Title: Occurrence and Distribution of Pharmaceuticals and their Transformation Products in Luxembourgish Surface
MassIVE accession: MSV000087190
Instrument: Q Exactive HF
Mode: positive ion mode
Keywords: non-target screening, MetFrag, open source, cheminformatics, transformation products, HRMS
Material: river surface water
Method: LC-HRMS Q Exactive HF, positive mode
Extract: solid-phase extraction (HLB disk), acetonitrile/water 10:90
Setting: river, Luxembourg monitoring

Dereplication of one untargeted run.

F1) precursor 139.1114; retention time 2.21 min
{55.0179 <5%> (C3H3O+ (loss of C6H12)), 67.0541 <4%> (C5H7+ (loss of C4H8O)), 69.0334 <15%> (C4H5O+ (loss of C5H10)), 69.0699 <14%> (C5H9+ (loss of C4H6O)), 72.0552 <3%>, 79.0539 <10%> (C6H7+ (loss of C3H8O)), 81.0333 <4%> (C5H5O+ (loss of C4H10)), 81.0696 <8%> (C6H9+ (loss of C3H6O)), 83.0490 <35%> (C5H7O+ (loss of C4H8)), 93.0698 <27%> (C7H9+ (loss of C2H6O)), 95.0489 <7%> (C6H7O+ (loss of C3H8)), 95.0600 <8%>, 95.0856 <14%> (C7H11+ (loss of C2H4O)), 95.0883 <4%>, 97.0394 <4%>, 97.0508 <19%>, 97.0647 <31%> (C6H9O+ (loss of C3H6)), 110.0461 <2%>, 111.0227 <11%>, 111.0800 <10%> (C7H11O+ (loss of C2H4)), 111.1164 <2%> (C8H15+ (loss of CO)), 121.0278 <7%>, 121.0395 <31%>, 121.0642 <10%>, 121.0755 <3%>, 121.1009 <27%> (C9H13+ (loss of H2O)), 125.0710 <13%>, 139.1115 <100%> (C9H15O+ precursor)}
The ion is C9H15O+. Confidence 1.00.

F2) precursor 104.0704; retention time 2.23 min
{56.0496 <100%> (C3H6N+ (loss of CH4O2)), 57.0336 <6%> (C3H5O+ (loss of CH5NO)), 58.0652 <13%> (C3H8N+ (loss of CH2O2)), 62.0600 <2%>, 68.0494 <1%>, 72.0441 <1%>, 74.0599 <8%> (C3H8NO+ (loss of CH2O)), 76.0755 <3%>, 86.0600 <8%> (C4H8NO+ (loss of H2O)), 87.0677 <2%>, 104.0705 <23%> (C4H10NO2+ precursor)}
The ion is C4H10NO2+. Confidence 1.00.

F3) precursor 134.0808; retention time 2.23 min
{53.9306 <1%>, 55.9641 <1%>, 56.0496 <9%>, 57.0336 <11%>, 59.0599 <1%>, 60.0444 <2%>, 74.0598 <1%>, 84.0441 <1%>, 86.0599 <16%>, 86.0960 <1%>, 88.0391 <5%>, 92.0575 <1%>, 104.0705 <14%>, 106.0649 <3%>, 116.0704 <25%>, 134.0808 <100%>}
No annotation.
